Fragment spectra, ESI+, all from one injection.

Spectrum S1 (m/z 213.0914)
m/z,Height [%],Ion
91.0543,44,C7H7+ (C7H6O2 lost)
93.0701,2,
97.0649,2,
107.0492,5,C7H7O+ (C7H6O lost)
119.0493,100,C8H7O+ (C6H6O lost)
121.0286,2,
137.0598,56,C8H9O2+ (C6H4 lost)
137.0959,3,
195.0807,6,C14H11O+ (H2O lost)
213.0911,72,C14H13O2+ precursor
What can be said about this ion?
The ion is C14H13O2+. Confidence 1.00. RT 2.7 min.

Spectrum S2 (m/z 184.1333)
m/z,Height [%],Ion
83.0857,7,C6H11+ (C4H7NO2 lost)
84.0446,16,C4H6NO+ (C6H12O lost)
85.0286,29,C4H5O2+ (C6H13N lost)
100.1121,4,C6H14N+ (C4H4O2 lost)
102.0551,35,C4H8NO2+ (C6H10 lost)
184.1333,100,C10H18NO2+ precursor
Identity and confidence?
The ion is C10H18NO2+. Confidence 1.00. RT 2.3 min.

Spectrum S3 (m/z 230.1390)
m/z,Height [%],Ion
93.0700,24,C7H9+ (C4H11NO4 lost)
107.0856,19,C8H11+ (C3H9NO4 lost)
111.0805,40,C7H11O+ (C4H9NO3 lost)
125.0962,18,C8H13O+ (C3H7NO3 lost)
135.0806,31,C9H11O+ (C2H9NO3 lost)
137.0598,23,C8H9O2+ (C3H11NO2 lost)
153.0912,100,C9H13O2+ (C2H7NO2 lost)
155.0704,76,C8H11O3+ (C3H9NO lost)
195.1017,27,C11H15O3+ (H2O + NH3 lost)
213.1123,75,C11H17O4+ (NH3 lost)
Annotation?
The ion is C11H20NO4+. Confidence 1.00. RT 1.9 min.

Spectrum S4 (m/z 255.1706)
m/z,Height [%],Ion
123.1169,45,C9H15+ (C4H8N2O3 lost)
138.1279,14,C9H16N+ (C4H7NO3 lost)
166.0865,36,C9H12NO2+ (C4H11NO lost)
183.9120,5,
201.9230,4,
213.9227,25,
222.1493,5,
231.9336,8,
236.9389,6,
255.1706,100,C13H23N2O3+ precursor
Best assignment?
C13H23N2O3+; most likely C13H22N2O3 as [M+H]+. No structure assigned. Confidence 0.92. RT 1.5 min.
Ranked candidates for C13H22N2O3 [M+H]+: CC1(C)CC(N2C(=O)CCC2=O)CC(C)(C)N1O 0.36; CC1(C)CC(NC(=O)C=CC=O)CC(C)(C)N1O 0.04; something else 0.60

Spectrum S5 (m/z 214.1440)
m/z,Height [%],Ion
105.0701,8,C8H9+ (C3H11NO3 lost)
123.0804,13,C8H11O+ (C3H9NO2 lost)
136.1123,6,C9H14N+ (C2H6O3 lost)
137.0962,5,C9H13O+ (C2H7NO2 lost)
149.9405,6,
151.0755,22,C9H11O2+ (C2H9NO lost)
153.0907,6,C9H13O2+ (C2H7NO lost)
196.1332,100,C11H18NO2+ (H2O lost)
197.1176,6,C11H17O3+ (NH3 lost)
214.1440,28,C11H20NO3+ precursor
What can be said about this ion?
C11H20NO3+; most likely C11H19NO3 as [M+H]+. No structure assigned. Confidence 0.82. RT 2.1 min.

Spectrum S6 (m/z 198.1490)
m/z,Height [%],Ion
83.0857,6,C6H11+ (C5H9NO2 lost)
91.0543,3,
99.0442,100,C5H7O2+ (C6H13N lost)
100.1121,83,C6H14N+ (C5H6O2 lost)
116.0707,3,
126.9555,3,
198.1490,27,C11H20NO2+ precursor
What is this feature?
C11H20NO2+; most likely C11H19NO2 as [M+H]+. No structure assigned. Confidence 0.97. RT 2.6 min.
Ranked candidates for C11H19NO2 [M+H]+: N-cyclohexyl-4-oxopentanamide, CC(=O)CCC(=O)NC1CCCCC1 0.36; something else 0.64

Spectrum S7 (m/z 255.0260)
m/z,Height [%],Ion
76.0219,35,C2H6NS+ (C8H5NO2S lost)
104.0165,8,C3H6NOS+ (C7H5NOS lost)
149.0296,49,C8H7NS+•
165.9781,3,
178.0561,100,C9H10N2S+•
179.0639,9,C9H11N2S+ (CO2S lost)
193.9729,3,
255.0260,100,C10H11N2O2S2+ precursor
Annotation?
Ion formula probably C10H11N2O2S2+. Confidence 0.76. RT 2.6 min.

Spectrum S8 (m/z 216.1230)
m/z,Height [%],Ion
93.0701,10,C7H9+ (C3H9NO4 lost)
99.0442,45,C5H7O2+ (C5H11NO2 lost)
135.0805,24,C9H11O+ (CH7NO3 lost)
137.0599,27,C8H9O2+ (C2H9NO2 lost)
139.0754,85,C8H11O2+ (C2H7NO2 lost)
153.0915,18,C9H13O2+ (CH5NO2 lost)
155.0704,100,C8H11O3+ (C2H7NO lost)
163.0755,31,C10H11O2+ (2 H2O + NH3 lost)
181.0861,74,C10H13O3+ (H2O + NH3 lost)
199.0966,63,C10H15O4+ (NH3 lost)
What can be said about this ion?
The ion is C10H18NO4+. Confidence 1.00. RT 1.4 min.

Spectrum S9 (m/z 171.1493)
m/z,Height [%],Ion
79.0545,2,C6H7+ (C3H12N2O lost)
82.0653,2,C5H8N+ (C4H11NO lost)
96.0808,12,C6H10N+ (C3H9NO lost)
97.0649,2,C6H9O+ (C3H10N2 lost)
113.1074,6,C6H13N2+ (C3H6O lost)
114.0914,4,C6H12NO+ (C3H7N lost)
125.0598,2,
153.1388,6,C9H17N2+ (H2O lost)
154.1227,16,C9H16NO+ (NH3 lost)
171.1493,100,C9H19N2O+ precursor
Which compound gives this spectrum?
C9H19N2O+; most likely C9H18N2O as [M+H]+. No structure assigned. Confidence 0.85. RT 0.5 min.

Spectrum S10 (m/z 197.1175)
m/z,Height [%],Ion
83.0494,43,C5H7O+ (C6H10O2 lost)
99.0805,67,C6H11O+ (C5H6O2 lost)
111.0442,52,C6H7O2+ (C5H10O lost)
119.0856,26,C9H11+ (C2H6O3 lost)
133.1013,70,C10H13+ (CH2O2 + H2O lost)
137.0961,38,C9H13O+ (C2H4O2 lost)
151.1119,100,C10H15O+ (CH2O2 lost)
169.1226,42,C10H17O2+ (CO lost)
179.1068,61,C11H15O2+ (H2O lost)
197.1170,51,C11H17O3+ precursor
Identity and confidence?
C11H17O3+; most likely C11H16O3 as [M+H]+. No structure assigned. Confidence 0.93. RT 2.1 min.

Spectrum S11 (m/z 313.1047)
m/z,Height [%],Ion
123.0415,6,C5H8NaO2+ (C11H10O3 lost)
177.0522,3,
181.0838,17,C8H14NaO3+ (C8H4O2 lost)
183.0631,7,C7H12NaO4+ (C9H6O lost)
195.0995,3,
248.9007,3,
255.1209,5,
266.9109,2,
295.0945,100,C16H16NaO4+ (H2O lost)
313.1053,56,C16H18NaO5+ precursor
Annotation?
The ion is C16H18NaO5+. This ion alone may not settle the call. Confidence 0.98. RT 2.4 min.

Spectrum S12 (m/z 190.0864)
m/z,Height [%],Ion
107.9061,2,
118.0652,20,C8H8N+ (C3H4O2 lost)
130.0653,100,C9H8N+ (C2H4O2 lost)
143.0730,2,
144.0809,70,C10H10N+ (CH2O2 lost)
160.0758,4,C10H10NO+ (CH2O lost)
166.9434,5,
172.0759,34,C11H10NO+ (H2O lost)
190.0863,10,C11H12NO2+ precursor
Identity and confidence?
Level 3: related to the [M+H]+ ion of Indolelactic acid, O=C(O)C(O)Cc1c[nH]c2ccccc12, with -O (-15.9949 Da). 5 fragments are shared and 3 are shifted. Likely C11H11NO2, observed as [M+H]+. The formula is firmer than the structure. RT 1.1 min.

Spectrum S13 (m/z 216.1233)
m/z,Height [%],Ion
81.0337,36,C5H5O+ (C5H13NO3 lost)
93.0700,28,C7H9+ (C3H9NO4 lost)
121.0650,24,C8H9O+ (C2H9NO3 lost)
135.0805,36,C9H11O+ (CH7NO3 lost)
139.0755,100,C8H11O2+ (C2H7NO2 lost)
141.0547,41,C7H9O3+ (C3H9NO lost)
155.0705,47,C8H11O3+ (C2H7NO lost)
163.0755,37,C10H11O2+ (2 H2O + NH3 lost)
181.0860,91,C10H13O3+ (H2O + NH3 lost)
199.0967,100,C10H15O4+ (NH3 lost)
Identity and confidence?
The ion is C10H18NO4+. Confidence 1.00. RT 1.7 min.

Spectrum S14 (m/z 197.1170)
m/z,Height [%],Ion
91.0543,31,C7H7+ (C4H10O3 lost)
93.0700,28,C7H9+ (C4H8O3 lost)
95.0492,22,C6H7O+ (C5H10O2 lost)
95.0857,44,C7H11+ (C4H6O3 lost)
99.0442,27,C5H7O2+ (C6H10O lost)
111.0806,100,C7H11O+ (C4H6O2 lost)
119.0857,48,C9H11+ (C2H6O3 lost)
137.0962,68,C9H13O+ (C2H4O2 lost)
153.0911,37,C9H13O2+ (C2H4O lost)
155.1067,34,C9H15O2+ (C2H2O lost)
Best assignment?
The ion is C11H17O3+. Confidence 0.99. RT 1.9 min.

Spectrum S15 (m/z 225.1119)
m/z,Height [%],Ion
83.0493,18,C5H7O+ (C7H10O3 lost)
111.0441,33,C6H7O2+ (C6H10O2 lost)
135.0806,24,C9H11O+ (C3H6O3 lost)
161.0963,44,C11H13O+ (CH2O2 + H2O lost)
163.0755,24,C10H11O2+ (C2H6O2 lost)
179.1068,39,C11H15O2+ (CH2O2 lost)
181.0861,100,C10H13O3+ (C2H4O lost)
189.0908,17,C12H13O2+ (2 H2O lost)
207.1021,17,C12H15O3+ (H2O lost)
225.1100,36,C12H17O4+ precursor
Which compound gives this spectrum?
The ion is C12H17O4+. Confidence 1.00. RT 1.8 min.

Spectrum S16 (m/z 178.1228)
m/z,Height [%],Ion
83.0493,3,C5H7O+ (C6H9N lost)
90.9478,6,
91.0543,11,C7H7+ (C4H9NO lost)
96.0445,17,C5H6NO+ (C6H10 lost)
119.0493,32,C8H7O+ (C3H9N lost)
128.9509,4,
129.9530,6,
135.9457,3,
147.9630,5,
178.1227,100,C11H16NO+ precursor
Annotation?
The ion is C11H16NO+. Confidence 0.93. RT 1.6 min.

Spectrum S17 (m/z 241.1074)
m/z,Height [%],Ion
97.0649,13,C6H9O+ (C6H8O4 lost)
111.0442,29,C6H7O2+ (C6H10O3 lost)
113.0598,13,C6H9O2+ (C6H8O3 lost)
163.0759,12,C10H11O2+ (C2H6O3 lost)
177.0912,22,C11H13O2+ (CH2O2 + H2O lost)
181.0861,100,C10H13O3+ (C2H4O2 lost)
195.1018,13,C11H15O3+ (CH2O2 lost)
205.0861,12,C12H13O3+ (2 H2O lost)
223.0966,54,C12H15O4+ (H2O lost)
241.1084,29,C12H17O5+ precursor
Which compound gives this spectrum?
The ion is C12H17O5+. Confidence 1.00. RT 1.9 min.

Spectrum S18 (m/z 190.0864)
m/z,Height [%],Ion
107.9061,4,
118.0653,20,C8H8N+ (C3H4O2 lost)
130.0653,100,C9H8N+ (C2H4O2 lost)
143.0733,2,
143.9274,3,
144.0810,70,C10H10N+ (CH2O2 lost)
160.0761,4,C10H10NO+ (CH2O lost)
166.9434,10,
172.0759,36,C11H10NO+ (H2O lost)
190.0863,11,C11H12NO2+ precursor
What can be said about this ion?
C11H12NO2+; most likely C11H11NO2 as [M+H]+. No structure assigned. Confidence 0.91. RT 1.2 min.
Ranked candidates for C11H11NO2 [M+H]+: 2-hydroxy-3-(1H-indol-3-yl)propanal, O=CC(O)Cc1c[nH]c2ccccc12 0.25; 2-hydroxy-3-(1H-indol-2-yl)propanal, O=CC(O)Cc1cc2ccccc2[nH]1 0.05; something else 0.70

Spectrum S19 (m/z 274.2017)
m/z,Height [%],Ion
88.0759,8,C4H10NO+ (C10H18O3 lost)
116.0708,20,C5H10NO2+ (C9H18O2 lost)
132.1022,10,C6H14NO2+ (C8H14O2 lost)
181.0855,3,
211.0753,5,
221.1174,6,
232.9280,5,
239.1283,4,
250.9392,3,
274.2017,100,C14H28NO4+ precursor
What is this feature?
The ion is C14H28NO4+. Confidence 0.98. RT 1.8 min.

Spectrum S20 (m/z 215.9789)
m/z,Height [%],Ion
92.0493,4,C6H6N+ (CO3S2 lost)
106.0288,6,C6H4NO+ (CH2O2S2 lost)
124.0219,6,C6H6NS+ (CO3S lost)
134.0060,14,C7H4NS+ (H2O3S lost)
152.0165,17,C7H6NOS+ (O2S lost)
153.9779,6,C6H4NS2+ (CH2O3 lost)
157.0261,3,
169.9731,19,C6H4NOS2+ (CH2O2 lost)
181.0858,3,
215.9787,100,C7H6NO3S2+ precursor
Best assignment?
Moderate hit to 2-Benzothiazolesulfonic acid, O=S(=O)(O)c1nc2ccccc2s1; C7H5NO3S2 as [M+H]+. The formula is firmer than the structure. Compound class: Organoheterocyclic compounds / Benzothiazoles. RT 2.0 min.

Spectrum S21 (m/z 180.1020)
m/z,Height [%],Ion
107.0492,34,C7H7O+ (C3H7NO lost)
116.0496,1,
180.1020,100,C10H14NO2+ precursor
Annotation?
The ion is C10H14NO2+. Confidence 0.99. RT 1.9 min.

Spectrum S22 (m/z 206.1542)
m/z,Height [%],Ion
83.0857,4,
100.1122,71,C6H14N+ (C7H6O lost)
107.0493,100,C7H7O+ (C6H13N lost)
206.1542,58,C13H20NO+ precursor
Best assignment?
C13H20NO+; most likely C13H19NO as [M+H]+. No structure assigned. Confidence 0.98. RT 2.4 min.
Ranked candidates for C13H19NO [M+H]+: 2-[(cyclohexylamino)methyl]phenol, Oc1ccccc1CNC1CCCCC1 0.46; something else 0.54

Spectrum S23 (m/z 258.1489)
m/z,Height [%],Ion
107.0492,100,C7H7O+ (C9H13NO lost)
152.1071,60,C9H14NO+ (C7H6O lost)
213.0913,5,C14H13O2+ (C2H7N lost)
258.1494,21,C16H20NO2+ precursor
Best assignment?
C16H20NO2+; most likely C16H19NO2 as [M+H]+. No structure assigned. Confidence 0.72. RT 2.1 min.

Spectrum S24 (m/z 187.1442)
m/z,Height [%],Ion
83.0493,8,C5H7O+ (C4H12N2O lost)
96.0808,34,C6H10N+ (C3H9NO2 lost)
97.0761,11,C5H9N2+ (C4H10O2 lost)
97.0887,12,
111.0918,18,C6H11N2+ (C3H8O2 lost)
112.0996,93,
114.0914,89,C6H12NO+ (C3H7NO lost)
142.1227,6,C8H16NO+ (CH3NO lost)
154.1227,42,
187.1442,100,C9H19N2O2+ precursor
Annotation?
C9H19N2O2+; most likely C9H18N2O2 as [M+H]+. No structure assigned. Confidence 0.88. RT 0.8 min.

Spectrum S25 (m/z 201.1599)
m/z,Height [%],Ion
81.0701,1,C6H9+ (C4H12N2O2 lost)
84.0809,1,C5H10N+ (C5H11NO2 lost)
100.0758,1,C5H10NO+ (C5H11NO lost)
102.0551,2,C4H8NO2+ (C6H13N lost)
112.0758,13,C6H10NO+ (C4H11NO lost)
123.1169,12,C9H15+ (CH6N2O2 lost)
138.1278,7,C9H16N+ (CH5NO2 lost)
156.1385,3,C9H18NO+ (CH3NO lost)
168.1384,5,
201.1598,100,C10H21N2O2+ precursor
Best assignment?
The ion is C10H21N2O2+. Confidence 0.99. RT 0.6 min.

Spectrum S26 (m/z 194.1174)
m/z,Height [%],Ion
105.0700,13,C8H9+ (C3H7NO2 lost)
107.0491,3,C7H7O+ (C4H9NO lost)
122.0966,3,C8H12N+ (C3H4O2 lost)
135.0442,46,C8H7O2+ (C3H9N lost)
136.0757,1,
148.1122,4,C10H14N+ (CH2O2 lost)
176.0791,1,
194.1176,100,C11H16NO2+ precursor
Annotation?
The ion is C11H16NO2+. Confidence 1.00. RT 2.6 min.
Ranked candidates for C11H16NO2 [M]+: (4-carboxyphenyl)methyl-trimethylazanium, C[N+](C)(C)Cc1ccc(C(=O)O)cc1 0.27; something else 0.73

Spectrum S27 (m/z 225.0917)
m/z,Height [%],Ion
119.0856,69,
147.0805,58,
155.0705,47,
161.0962,58,
165.0908,50,
179.0859,92,C14H11+ (CH2O2 lost)
179.1070,49,
197.0961,100,C14H13O+ (CO lost)
210.0670,52,C14H10O2+•
225.0910,82,C15H13O2+ precursor
Annotation?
The ion is C15H13O2+. Confidence 1.00. RT 2.4 min.

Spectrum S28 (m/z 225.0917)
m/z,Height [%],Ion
129.0700,10,C10H9+ (C5H4O2 lost)
141.0700,22,C11H9+ (C4H4O2 lost)
154.0779,25,C12H10+•
169.1015,22,C13H13+ (C2O2 lost)
179.0857,31,C14H11+ (CH2O2 lost)
180.1021,9,
181.0651,12,C13H9O+ (C2H4O lost)
182.0728,23,C13H10O+•
197.0962,59,C14H13O+ (CO lost)
225.0914,100,C15H13O2+ precursor
What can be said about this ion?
The ion is C15H13O2+. Confidence 0.99. RT 2.6 min.

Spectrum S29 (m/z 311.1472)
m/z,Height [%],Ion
111.0442,8,C6H7O2+
123.0420,21,C5H8NaO2+ (C9H16O4 lost)
123.1173,6,C9H15+ (C5H9NaO6 lost)
179.0679,10,C8H12NaO3+ (C6H12O3 lost)
181.0838,12,C8H14NaO3+ (C6H10O3 lost)
193.0836,12,C9H14NaO3+ (C5H10O3 lost)
237.1099,45,C11H18NaO4+ (C3H6O2 lost)
253.1414,13,C12H22NaO4+ (C2H2O2 lost)
293.1379,16,
311.1462,100,C14H24NaO6+ precursor
What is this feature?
C14H24NaO6+; most likely C14H24O6 as [M+Na]+. No structure assigned. Confidence 0.92. RT 2.3 min.

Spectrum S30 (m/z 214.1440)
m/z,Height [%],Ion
97.0286,9,C5H5O2+ (C6H15NO lost)
100.1121,7,
114.0552,10,
133.1014,7,C10H13+ (CH7NO3 lost)
135.1169,15,C10H15+ (CH5NO3 lost)
161.0962,8,C11H13O+ (2 H2O + NH3 lost)
179.1068,30,C11H15O2+ (H2O + NH3 lost)
196.1333,35,C11H18NO2+ (H2O lost)
197.1174,100,C11H17O3+ (NH3 lost)
214.1439,13,C11H20NO3+ precursor
Identity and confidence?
The ion is C11H20NO3+. Confidence 1.00. RT 2.5 min.

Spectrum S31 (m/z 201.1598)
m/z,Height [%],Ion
84.0809,1,C5H10N+ (C5H11NO2 lost)
100.0757,1,C5H10NO+ (C5H11NO lost)
102.0550,2,C4H8NO2+ (C6H13N lost)
112.0758,13,C6H10NO+ (C4H11NO lost)
123.1169,12,C9H15+ (CH6N2O2 lost)
138.1278,7,C9H16N+ (CH5NO2 lost)
156.1385,3,C9H18NO+ (CH3NO lost)
168.1384,5,
173.1650,1,C9H21N2O+ (CO lost)
201.1598,100,C10H21N2O2+ precursor
What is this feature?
The ion is C10H21N2O2+. Confidence 0.99. RT 0.7 min.

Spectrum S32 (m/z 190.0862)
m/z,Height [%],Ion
107.9061,2,
118.0652,19,C8H8N+ (C3H4O2 lost)
130.0653,100,C9H8N+ (C2H4O2 lost)
144.0809,67,C10H10N+ (CH2O2 lost)
160.0759,4,C10H10NO+ (CH2O lost)
166.9434,7,
172.0758,32,C11H10NO+ (H2O lost)
190.0862,11,C11H12NO2+ precursor
Identity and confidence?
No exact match. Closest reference: Indolelactic acid, O=C(O)C(O)Cc1c[nH]c2ccccc12 ([M+H]+ 206.0812), shifted by -15.9949 (-O). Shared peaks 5, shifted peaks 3. Likely C11H11NO2, observed as [M+H]+. The formula is firmer than the structure. RT 0.9 min.

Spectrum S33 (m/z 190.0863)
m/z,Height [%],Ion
118.0653,21,C8H8N+ (C3H4O2 lost)
130.0653,100,C9H8N+ (C2H4O2 lost)
143.0732,2,
144.0810,72,C10H10N+ (CH2O2 lost)
160.0759,5,C10H10NO+ (CH2O lost)
166.9435,5,
166.9877,2,
172.0759,33,C11H10NO+ (H2O lost)
190.0863,12,C11H12NO2+ precursor
Annotation?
Level 3: related to the [M+H]+ ion of Indolelactic acid, O=C(O)C(O)Cc1c[nH]c2ccccc12, with -O (-15.9949 Da). (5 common, 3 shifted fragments) Ion C11H12NO2+, neutral C11H11NO2. The formula is firmer than the structure. RT 1.3 min.

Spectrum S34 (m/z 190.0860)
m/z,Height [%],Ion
118.0652,22,C8H8N+ (C3H4O2 lost)
130.0652,100,C9H8N+ (C2H4O2 lost)
143.0731,2,
144.0809,77,C10H10N+ (CH2O2 lost)
148.9773,3,
160.0764,4,C10H10NO+ (CH2O lost)
166.9430,6,
166.9878,5,
172.0757,35,C11H10NO+ (H2O lost)
190.0861,13,C11H12NO2+ precursor
What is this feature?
Level 3: related to the [M+H]+ ion of Indolelactic acid, O=C(O)C(O)Cc1c[nH]c2ccccc12, with -O (-15.9949 Da). 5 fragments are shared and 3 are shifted. So [M+H]+ of C11H11NO2. Treat the relationship as a lead only. RT 2.3 min.

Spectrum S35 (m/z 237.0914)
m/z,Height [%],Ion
137.0960,16,
165.0701,41,C13H9+ (C3H4O2 lost)
166.0779,59,C13H10+•
179.1067,22,
181.1012,42,C14H13+ (C2O2 lost)
191.0855,17,C15H11+ (CH2O2 lost)
194.0729,21,C14H10O+•
209.0964,48,C15H13O+ (CO lost)
213.9229,40,
237.0911,100,C16H13O2+ precursor
Identity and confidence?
The ion is C16H13O2+. Confidence 1.00. RT 2.7 min.

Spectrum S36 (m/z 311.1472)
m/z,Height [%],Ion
123.0419,19,C5H8NaO2+ (C9H16O4 lost)
179.0682,12,C8H12NaO3+ (C6H12O3 lost)
181.0843,9,C8H14NaO3+ (C6H10O3 lost)
193.0849,8,
223.0933,6,C10H16NaO4+ (C4H8O2 lost)
237.1100,39,C11H18NaO4+ (C3H6O2 lost)
253.1411,13,C12H22NaO4+ (C2H2O2 lost)
263.1624,6,
293.1362,17,C14H22NaO5+ (H2O lost)
311.1458,100,C14H24NaO6+ precursor
What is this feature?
C14H24NaO6+; most likely C14H24O6 as [M+Na]+. No structure assigned. Confidence 0.92. RT 2.2 min.

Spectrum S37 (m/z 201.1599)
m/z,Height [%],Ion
112.0758,12,C6H10NO+ (C4H11NO lost)
123.1169,11,C9H15+ (CH6N2O2 lost)
128.9508,4,
129.9528,3,
138.1279,6,C9H16N+ (CH5NO2 lost)
146.9615,2,
147.9630,3,
156.1384,3,C9H18NO+ (CH3NO lost)
168.1385,5,
201.1599,100,C10H21N2O2+ precursor
Best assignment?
The ion is C10H21N2O2+. Confidence 0.99. RT 0.9 min.

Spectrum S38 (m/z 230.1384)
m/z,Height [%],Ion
95.0857,9,C7H11+ (C4H9NO4 lost)
107.0493,100,C7H7O+ (C4H13NO3 lost)
135.0806,8,C9H11O+ (C2H9NO3 lost)
149.0961,8,C10H13O+ (CH7NO3 lost)
153.0912,9,C9H13O2+ (C2H7NO2 lost)
155.0704,10,C8H11O3+ (C3H9NO lost)
177.0910,11,C11H13O2+ (2 H2O + NH3 lost)
195.1018,17,C11H15O3+ (H2O + NH3 lost)
213.1123,12,C11H17O4+ (NH3 lost)
230.1380,12,C11H20NO4+ precursor
What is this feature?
The ion is C11H20NO4+. Confidence 0.99. RT 2.1 min.

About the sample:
Organism or sample type: Marinobacter
Instrument: Q Exactive
Preparation in this study: C18 reversed-phase UHPLC on a Thermo Q Exactive, positive polarity data-dependent MS/MS.
Dataset: Bacterial inhibitory zone exp 20190118
Accession: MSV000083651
